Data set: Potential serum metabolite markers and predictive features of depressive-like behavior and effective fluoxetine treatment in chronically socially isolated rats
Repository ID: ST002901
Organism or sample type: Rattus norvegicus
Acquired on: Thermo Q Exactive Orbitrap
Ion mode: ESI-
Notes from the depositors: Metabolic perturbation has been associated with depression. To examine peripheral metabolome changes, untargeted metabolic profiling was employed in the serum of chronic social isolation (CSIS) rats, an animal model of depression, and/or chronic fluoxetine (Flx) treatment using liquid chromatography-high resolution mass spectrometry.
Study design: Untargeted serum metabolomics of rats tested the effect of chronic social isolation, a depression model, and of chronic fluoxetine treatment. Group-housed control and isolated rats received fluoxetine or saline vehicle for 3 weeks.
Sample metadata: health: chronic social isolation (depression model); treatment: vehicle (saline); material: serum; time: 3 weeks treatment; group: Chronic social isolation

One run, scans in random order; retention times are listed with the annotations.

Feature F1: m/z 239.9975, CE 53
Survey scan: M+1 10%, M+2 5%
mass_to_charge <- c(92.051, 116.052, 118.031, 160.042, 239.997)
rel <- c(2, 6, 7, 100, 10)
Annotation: C9H6NO5S-; most likely C9H7NO5S as [M-H]-. No structure assigned. Estimated probability 0.96. Elutes at 2.90 min.
Peaks:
- m/z 239.997 precursor
- m/z 160.042 C9H6NO2- loss of SO3

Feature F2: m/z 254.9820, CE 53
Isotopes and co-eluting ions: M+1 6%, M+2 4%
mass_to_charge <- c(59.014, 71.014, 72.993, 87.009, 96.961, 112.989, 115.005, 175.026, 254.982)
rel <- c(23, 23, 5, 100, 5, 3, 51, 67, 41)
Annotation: C6H7O9S-; most likely C6H8O9S as [M-H]-. No structure assigned. Estimated probability 0.98. Elutes at 5.12 min.
Structure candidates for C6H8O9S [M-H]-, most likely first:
- ascorbic acid 2-sulfate, O=C1OC(C(O)CO)C(O)=C1OS(=O)(=O)O 43%
- Ascorbic acid 3-sulfate, O=C1OC(C(O)CO)C(OS(=O)(=O)O)=C1O 20%
- none of these 37%
Peaks:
- m/z 254.982 precursor
- m/z 175.026 C6H7O6- loss of SO3
- m/z 115.005 C4H3O4-
- m/z 96.961 HO4S-
- m/z 87.009 C3H3O3-
- m/z 72.993 C2HO3-
- m/z 71.014 C3H3O2-
- m/z 59.014 C2H3O2-

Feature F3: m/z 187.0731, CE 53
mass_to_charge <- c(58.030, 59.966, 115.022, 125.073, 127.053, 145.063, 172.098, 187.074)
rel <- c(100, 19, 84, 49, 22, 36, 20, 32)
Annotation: Composition C7H11N2O4-; not identified further. Estimated probability 0.92. Elutes at 5.02 min.
Peaks:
- m/z 187.074 precursor
- m/z 145.063 C5H9N2O3- loss of C2H2O
- m/z 127.053 C5H7N2O2- loss of C2H4O2
- m/z 125.073 C6H9N2O- loss of CH2O3
- m/z 58.030 C2H4NO-

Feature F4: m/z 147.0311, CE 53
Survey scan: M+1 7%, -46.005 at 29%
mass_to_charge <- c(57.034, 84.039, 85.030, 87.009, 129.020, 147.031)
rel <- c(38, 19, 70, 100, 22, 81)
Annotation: Composition C5H7O5-; not identified further. Estimated probability 0.92. Elutes at 3.01 min.
Peaks:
- m/z 147.031 precursor
- m/z 129.020 C5H5O4- loss of H2O
- m/z 87.009 C3H3O3- loss of C2H4O2
- m/z 85.030 C4H5O2- loss of CH2O3
- m/z 57.034 C3H5O- loss of C2H2O4

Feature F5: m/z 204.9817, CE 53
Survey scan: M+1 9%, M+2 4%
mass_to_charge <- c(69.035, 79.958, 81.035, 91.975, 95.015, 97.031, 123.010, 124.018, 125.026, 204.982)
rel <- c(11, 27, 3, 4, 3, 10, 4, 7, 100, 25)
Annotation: Tentative composition C6H5O6S-. Estimated probability 0.80. Elutes at 1.82 min.
Structure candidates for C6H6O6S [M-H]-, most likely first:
- 3-Hydroxy-2-methyl-4-pyrone sulfate, Cc1occc(=O)c1OS(=O)(=O)O 30%
- none of these 70%
Peaks:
- m/z 204.982 precursor
- m/z 125.026 C6H5O3- loss of SO3
- m/z 97.031 C5H5O2-
- m/z 69.035 C4H5O-

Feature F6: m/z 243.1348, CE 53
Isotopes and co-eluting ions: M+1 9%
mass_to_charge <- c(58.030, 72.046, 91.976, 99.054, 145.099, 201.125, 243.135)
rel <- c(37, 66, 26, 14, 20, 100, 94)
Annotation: C11H19N2O4-; most likely C11H20N2O4 as [M-H]-. No structure assigned. Class: Carboxylic acids and derivatives. Estimated probability 0.96. Elutes at 1.87 min.
Peaks:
- m/z 243.135 precursor
- m/z 201.125 C9H17N2O3- loss of C2H2O
- m/z 145.099 C6H13N2O2- loss of C5H6O2
- m/z 72.046 C3H6NO-
- m/z 58.030 C2H4NO-

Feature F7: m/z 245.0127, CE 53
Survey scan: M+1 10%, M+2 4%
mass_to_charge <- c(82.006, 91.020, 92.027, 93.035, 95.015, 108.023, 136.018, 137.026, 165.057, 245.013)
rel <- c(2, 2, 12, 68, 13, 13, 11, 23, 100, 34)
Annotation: C9H9O6S-; most likely C9H10O6S as [M-H]-. No structure assigned. Estimated probability 1.00. Elutes at 1.49 min.
Structure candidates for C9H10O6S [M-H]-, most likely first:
- ethyl 4-hydroxybenzoate sulfate, CCOC(=O)c1ccc(OS(=O)(=O)O)cc1 57%
- none of these 43%
Peaks:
- m/z 245.013 precursor
- m/z 165.057 C9H9O3- loss of SO3
- m/z 137.026 C7H5O3-
- m/z 136.018 C7H4O3-•
- m/z 108.023 C6H4O2-•
- m/z 95.015 C5H3O2-
- m/z 93.035 C6H5O-
- m/z 92.027 C6H4O-•

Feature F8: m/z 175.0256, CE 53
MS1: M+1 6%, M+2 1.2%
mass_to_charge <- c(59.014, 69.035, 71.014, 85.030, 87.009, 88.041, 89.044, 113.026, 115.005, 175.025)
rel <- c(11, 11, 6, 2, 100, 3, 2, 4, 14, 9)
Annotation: Composition C6H7O6-; not identified further. Estimated probability 0.90. Elutes at 5.01 min.
Peaks:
- m/z 175.025 precursor
- m/z 87.009 C3H3O3- loss of C3H4O3
- m/z 71.014 C3H3O2-
- m/z 69.035 C4H5O-
- m/z 59.014 C2H3O2-

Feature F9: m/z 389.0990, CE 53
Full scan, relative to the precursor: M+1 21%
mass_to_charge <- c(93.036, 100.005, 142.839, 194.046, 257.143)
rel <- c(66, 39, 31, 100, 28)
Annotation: Composition C18H17N2O8-; not identified further. Class: Carboxylic acids and derivatives. Another ion of the same compound would help confirm this. Estimated probability 0.93. Elutes at 3.60 min.
Peaks:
- m/z 194.046 C9H8NO4-
- m/z 93.036 C6H5O-

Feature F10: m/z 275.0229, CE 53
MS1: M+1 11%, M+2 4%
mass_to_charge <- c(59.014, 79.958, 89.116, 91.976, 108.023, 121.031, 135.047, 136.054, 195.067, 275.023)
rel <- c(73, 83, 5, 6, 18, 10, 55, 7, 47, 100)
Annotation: Level 2: Dihydro-ferulic acid sulfate | C10H12O7S | [M-H]- | COc1cc(CCC(=O)O)ccc1OS(=O)(=O)O Stereochemistry is not determined. Elutes at 3.44 min.
Peaks:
- m/z 275.023 precursor
- m/z 195.067 C10H11O4- from *Oc1ccc(CCC(=O)O)cc1OC
- m/z 121.031 C7H5O2-
- m/z 108.023 C6H4O2-•
- m/z 59.014 C2H3O2- acetate or sugar cross-ring ion

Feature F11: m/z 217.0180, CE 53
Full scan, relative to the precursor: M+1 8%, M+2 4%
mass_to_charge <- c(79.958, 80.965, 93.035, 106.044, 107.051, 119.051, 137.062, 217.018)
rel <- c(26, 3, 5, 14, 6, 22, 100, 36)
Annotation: C8H9O5S-; most likely C8H10O5S as [M-H]-. No structure assigned. Estimated probability 0.95. Elutes at 2.79 min.
Structure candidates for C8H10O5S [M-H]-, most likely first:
- Tyrosol 4-sulfate, O=S(=O)(O)Oc1ccc(CCO)cc1 44%
- none of these 56%
Peaks:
- m/z 217.018 precursor
- m/z 137.062 C8H9O2- loss of SO3
- m/z 119.051 C8H7O- loss of H2O4S
- m/z 107.051 C7H7O-
- m/z 106.044 C7H6O-•
- m/z 93.035 C6H5O-

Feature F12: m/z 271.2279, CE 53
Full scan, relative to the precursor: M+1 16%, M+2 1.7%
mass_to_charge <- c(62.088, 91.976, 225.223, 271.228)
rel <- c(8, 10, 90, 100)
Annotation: Composition C16H31O3-; not identified further. Class: Fatty Acyls. Estimated probability 0.92. Elutes at 1.32 min.
Peaks:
- m/z 271.228 precursor
- m/z 225.223 C15H29O- loss of CH2O2

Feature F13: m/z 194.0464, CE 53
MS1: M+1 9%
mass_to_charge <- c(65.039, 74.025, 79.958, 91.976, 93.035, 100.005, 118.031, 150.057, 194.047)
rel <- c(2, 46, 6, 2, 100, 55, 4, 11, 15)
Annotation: Composition C9H8NO4-; not identified further. Estimated probability 1.00. Elutes at 3.49 min.
Peaks:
- m/z 194.047 precursor
- m/z 150.057 C8H8NO2- loss of CO2
- m/z 100.005 C3H2NO3- loss of C6H6O
- m/z 93.035 C6H5O-
- m/z 74.025 C2H4NO2-

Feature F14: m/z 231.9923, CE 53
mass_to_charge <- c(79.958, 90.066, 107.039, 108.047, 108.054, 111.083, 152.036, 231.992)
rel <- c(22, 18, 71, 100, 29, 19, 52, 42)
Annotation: C7H6NO6S-; most likely C7H7NO6S as [M-H]-. No structure assigned. Estimated probability 0.95. Elutes at 4.96 min.
Structure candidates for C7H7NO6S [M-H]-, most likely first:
- Nc1cc(C(=O)O)ccc1OS(=O)(=O)O (in silico) 6%
- 3-amino-2-hydroxy-5-sulfobenzoic acid, Nc1cc(S(=O)(=O)O)cc(C(=O)O)c1O 6%
- Nc1ccc(C(=O)O)cc1OS(=O)(=O)O (in silico) 6%
- none of these 82%
Peaks:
- m/z 231.992 precursor
- m/z 152.036 C7H6NO3- loss of SO3
- m/z 108.047 C6H6NO-
- m/z 107.039 C6H5NO-•

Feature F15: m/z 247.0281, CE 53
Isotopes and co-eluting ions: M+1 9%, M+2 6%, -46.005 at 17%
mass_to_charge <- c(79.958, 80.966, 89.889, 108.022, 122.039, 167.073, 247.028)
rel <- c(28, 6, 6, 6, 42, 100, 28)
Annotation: Composition C9H11O6S-; not identified further. Class: Organic sulfuric acids and derivatives. Estimated probability 0.98. Elutes at 2.03 min.
Peaks:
- m/z 247.028 precursor
- m/z 167.073 C9H11O3- loss of SO3
- m/z 80.966 HO3S-

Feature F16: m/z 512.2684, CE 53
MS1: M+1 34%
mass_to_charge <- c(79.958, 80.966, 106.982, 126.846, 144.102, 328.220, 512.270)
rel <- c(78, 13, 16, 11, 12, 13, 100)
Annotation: C26H42NO7S-; most likely C26H43NO7S as [M-H]-. No structure assigned. Estimated probability 0.96. Elutes at 4.30 min.
Structure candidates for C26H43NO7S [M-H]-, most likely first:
- CC(C=CC(=O)NCCS(=O)(=O)O)C1CCC2C3C(O)C(O)C4CC(O)CCC4(C)C3CCC12C 9%
- CC(CCC(=O)NCCS(=O)(=O)O)C1CCC2C3C(O)C=C4CC(O)CCC4(C)C3CC(O)C12C (in silico) 4%
- none of these 87%
Peaks:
- m/z 512.270 precursor
- m/z 328.220 C25H28-•
- m/z 106.982 C2H3O3S-
- m/z 80.966 HO3S-

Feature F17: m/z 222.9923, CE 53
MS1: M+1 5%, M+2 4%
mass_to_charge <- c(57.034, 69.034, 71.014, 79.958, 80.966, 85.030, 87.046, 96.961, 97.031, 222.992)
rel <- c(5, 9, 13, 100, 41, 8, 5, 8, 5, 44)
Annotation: C6H7O7S-; most likely C6H8O7S as [M-H]-. No structure assigned. Estimated probability 0.99. Elutes at 5.68 min.
Peaks:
- m/z 222.992 precursor
- m/z 97.031 C5H5O2-
- m/z 96.961 HO4S-
- m/z 87.046 C4H7O2-
- m/z 85.030 C4H5O2-
- m/z 80.966 HO3S-
- m/z 71.014 C3H3O2-
- m/z 69.034 C4H5O-
- m/z 57.034 C3H5O-

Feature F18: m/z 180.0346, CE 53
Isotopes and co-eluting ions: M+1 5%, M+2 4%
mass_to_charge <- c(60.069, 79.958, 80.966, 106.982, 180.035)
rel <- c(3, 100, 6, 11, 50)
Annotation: C5H10NO4S-; most likely C5H11NO4S as [M-H]-. No structure assigned. Estimated probability 0.91. Elutes at 5.51 min.
Structure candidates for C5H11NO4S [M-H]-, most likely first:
- Acamprosate, CC(=O)NCCCS(=O)(=O)O 18%
- 2-(propanoylamino)ethanesulfonic acid, CCC(=O)NCCS(=O)(=O)O 10%
- 2-(2-oxopropylamino)ethanesulfonic acid, CC(=O)CNCCS(=O)(=O)O 5%
- none of these 67%
Peaks:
- m/z 180.035 precursor
- m/z 80.966 HO3S- loss of C5H9NO

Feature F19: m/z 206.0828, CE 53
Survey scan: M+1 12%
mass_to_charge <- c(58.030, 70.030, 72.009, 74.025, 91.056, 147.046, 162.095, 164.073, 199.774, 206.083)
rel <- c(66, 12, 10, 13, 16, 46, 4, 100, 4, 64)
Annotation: Composition C11H12NO3-; not identified further. Estimated probability 0.98. Elutes at 1.43 min.
Peaks:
- m/z 206.083 precursor
- m/z 164.073 C9H10NO2- loss of C2H2O
- m/z 147.046 C9H7O2- loss of C2H5NO
- m/z 91.056 C7H7-
- m/z 74.025 C2H4NO2-
- m/z 72.009 C2H2NO2-
- m/z 70.030 C3H4NO-
- m/z 58.030 C2H4NO-

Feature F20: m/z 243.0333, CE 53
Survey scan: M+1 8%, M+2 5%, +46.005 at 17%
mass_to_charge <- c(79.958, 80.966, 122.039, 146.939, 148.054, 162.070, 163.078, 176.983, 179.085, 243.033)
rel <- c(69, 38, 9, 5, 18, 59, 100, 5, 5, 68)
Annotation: Composition C10H11O5S-; not identified further. Class: Organic sulfuric acids and derivatives. Estimated probability 0.99. Elutes at 1.98 min.
Peaks:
- m/z 243.033 precursor
- m/z 163.078 C10H11O2- loss of SO3
- m/z 162.070 C10H10O2-•
- m/z 80.966 HO3S-

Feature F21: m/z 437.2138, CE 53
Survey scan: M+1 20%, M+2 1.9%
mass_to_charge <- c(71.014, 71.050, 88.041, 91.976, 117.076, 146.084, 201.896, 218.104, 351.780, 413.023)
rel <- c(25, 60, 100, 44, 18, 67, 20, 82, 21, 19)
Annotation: Composition C18H33N2O10-; not identified further. Estimated probability 1.00. Elutes at 1.81 min.
Peaks:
- m/z 218.104 C9H16NO5-
- m/z 146.084 C6H12NO3-
- m/z 88.041 C3H6NO2-
- m/z 71.050 C4H7O-
- m/z 71.014 C3H3O2-

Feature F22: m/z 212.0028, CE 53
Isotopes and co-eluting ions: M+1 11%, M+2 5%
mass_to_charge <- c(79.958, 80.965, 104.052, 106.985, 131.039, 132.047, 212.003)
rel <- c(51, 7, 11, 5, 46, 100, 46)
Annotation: Composition C8H6NO4S-; not identified further. Estimated probability 0.92. Elutes at 4.08 min.
Peaks:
- m/z 212.003 precursor
- m/z 132.047 C8H6NO- loss of SO3
- m/z 131.039 C8H5NO-•
- m/z 104.052 C7H6N-
- m/z 80.965 HO3S-

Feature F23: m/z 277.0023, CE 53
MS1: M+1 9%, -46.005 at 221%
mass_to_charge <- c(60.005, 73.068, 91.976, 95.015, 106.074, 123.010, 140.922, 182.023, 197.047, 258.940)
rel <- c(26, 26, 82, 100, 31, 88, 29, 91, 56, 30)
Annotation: Composition C9H9O8S-; not identified further. Class: Benzene and substituted derivatives. Estimated probability 1.00. Elutes at 5.63 min.
Peaks:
- m/z 197.047 C9H9O5- loss of SO3
- m/z 182.023 C8H6O5-•
- m/z 95.015 C5H3O2-

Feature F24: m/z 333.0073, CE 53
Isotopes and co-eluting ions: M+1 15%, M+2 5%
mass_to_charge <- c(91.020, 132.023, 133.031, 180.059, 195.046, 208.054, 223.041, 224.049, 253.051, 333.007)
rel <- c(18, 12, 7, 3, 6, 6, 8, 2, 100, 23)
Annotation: C15H9O7S-; most likely C15H10O7S as [M-H]-. No structure assigned. Estimated probability 0.99. Elutes at 1.86 min.
Structure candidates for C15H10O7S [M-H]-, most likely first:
- [3-(4-hydroxyphenyl)-4-oxochromen-7-yl] hydrogen sulfate, O=c1c(-c2ccc(O)cc2)coc2cc(OS(=O)(=O)O)ccc12 5%
- Daidzein 4'-sulfate, O=c1c(-c2ccc(OS(=O)(=O)O)cc2)coc2cc(O)ccc12 5%
- none of these 90%
Peaks:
- m/z 333.007 precursor
- m/z 253.051 C15H9O4- loss of SO3
- m/z 195.046 C13H7O2-
- m/z 133.031 C8H5O2-

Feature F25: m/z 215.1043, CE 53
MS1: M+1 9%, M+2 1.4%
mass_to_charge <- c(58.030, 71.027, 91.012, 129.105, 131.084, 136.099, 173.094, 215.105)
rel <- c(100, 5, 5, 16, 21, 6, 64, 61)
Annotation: C9H16N2O4, seen as [M-H]-; assigned to 2,5-Bis(acetylamino)pentanoic acid, CC(=O)NCCCC(NC(C)=O)C(=O)O. Estimated probability 0.96. Elutes at 2.95 min.
Structure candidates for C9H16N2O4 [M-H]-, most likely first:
- 2,5-Bis(acetylamino)pentanoic acid, CC(=O)NCCCC(NC(C)=O)C(=O)O 96%
- none of these 4%
Peaks:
- m/z 215.105 precursor
- m/z 173.094 C7H13N2O3- loss of C2H2O
- m/z 131.084 C5H11N2O2- loss of C4H4O2
- m/z 58.030 C2H4NO-

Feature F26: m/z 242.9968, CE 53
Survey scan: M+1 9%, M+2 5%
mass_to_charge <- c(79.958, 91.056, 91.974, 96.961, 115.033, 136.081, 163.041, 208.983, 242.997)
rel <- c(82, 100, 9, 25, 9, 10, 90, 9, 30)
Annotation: C9H7O6S-; most likely C9H8O6S as [M-H]-. No structure assigned. Estimated probability 0.98. Elutes at 2.24 min.
Structure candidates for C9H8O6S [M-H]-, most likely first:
- 3-phenyl-2-sulfooxyprop-2-enoic acid, O=C(O)C(=Cc1ccccc1)OS(=O)(=O)O 28%
- 2-oxo-3-phenyl-3-sulfopropanoic acid, O=C(O)C(=O)C(c1ccccc1)S(=O)(=O)O 6%
- O=C(O)C(=O)Cc1ccc(S(=O)(=O)O)cc1 (in silico) 4%
- none of these 62%
Peaks:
- m/z 242.997 precursor
- m/z 163.041 C9H7O3- loss of SO3
- m/z 96.961 HO4S-
- m/z 91.056 C7H7-

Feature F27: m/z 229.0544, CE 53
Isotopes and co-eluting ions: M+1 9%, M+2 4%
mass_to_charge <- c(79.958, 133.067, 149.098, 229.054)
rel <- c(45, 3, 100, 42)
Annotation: C10H13O4S-; most likely C10H14O4S as [M-H]-. No structure assigned. Class: Organic sulfuric acids and derivatives. Estimated probability 1.00. Elutes at 1.49 min.
Structure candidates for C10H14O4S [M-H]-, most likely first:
- thymol sulfate, Cc1ccc(C(C)C)c(OS(=O)(=O)O)c1 7%
- (4-tert-butylphenyl) hydrogen sulfate, CC(C)(C)c1ccc(OS(=O)(=O)O)cc1 (in silico) 3%
- none of these 90%
Peaks:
- m/z 229.054 precursor
- m/z 149.098 C10H13O- loss of SO3

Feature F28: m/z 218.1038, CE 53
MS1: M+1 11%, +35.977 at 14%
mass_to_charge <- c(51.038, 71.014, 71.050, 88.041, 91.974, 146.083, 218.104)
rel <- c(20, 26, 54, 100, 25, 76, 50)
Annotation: [M-H]- of C9H17NO5: pantothenic acid, CC(C)(CO)C(O)C(=O)NCCC(=O)O, or an isomer much like it. Estimated probability 0.94. Elutes at 1.14 min.
Structure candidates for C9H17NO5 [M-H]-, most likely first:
- pantothenic acid, CC(C)(CO)C(O)C(=O)NCCC(=O)O 47%
- none of these 53%
Peaks:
- m/z 218.104 precursor
- m/z 146.083 C6H12NO3- loss of C3H4O2
- m/z 88.041 C3H6NO2-
- m/z 71.050 C4H7O-
- m/z 71.014 C3H3O2-

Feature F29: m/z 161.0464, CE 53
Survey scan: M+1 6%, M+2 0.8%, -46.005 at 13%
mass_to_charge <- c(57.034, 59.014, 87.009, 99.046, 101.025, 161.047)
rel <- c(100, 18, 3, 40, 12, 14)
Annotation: Composition C6H9O5-; not identified further. Estimated probability 0.91. Elutes at 2.30 min.
Peaks:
- m/z 161.047 precursor
- m/z 101.025 C4H5O3- loss of C2H4O2
- m/z 99.046 C5H7O2- loss of CH2O3
- m/z 59.014 C2H3O2-
- m/z 57.034 C3H5O-

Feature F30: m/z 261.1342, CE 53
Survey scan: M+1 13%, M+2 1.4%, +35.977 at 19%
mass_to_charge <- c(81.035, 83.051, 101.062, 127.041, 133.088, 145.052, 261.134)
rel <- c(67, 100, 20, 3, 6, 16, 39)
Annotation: C12H21O6-; most likely C12H22O6 as [M-H]-. No structure assigned. Estimated probability 0.95. Elutes at 1.43 min.
Structure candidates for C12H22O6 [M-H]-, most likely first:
- 6-(2,6-dihydroxyhexoxy)-6-oxohexanoic acid, O=C(O)CCCCC(=O)OCC(O)CCCCO 7%
- 6-(2,2-diethoxyethoxy)-6-oxohexanoic acid, CCOC(COC(=O)CCCCC(=O)O)OCC 4%
- 6-[2-(2-hydroxypropoxy)propoxy]-6-oxohexanoic acid, CC(O)COC(C)COC(=O)CCCCC(=O)O 4%
- none of these 85%
Peaks:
- m/z 261.134 precursor
- m/z 145.052 C6H9O4-
- m/z 133.088 C6H13O3-
- m/z 101.062 C5H9O2-
- m/z 83.051 C5H7O-
- m/z 81.035 C5H5O-
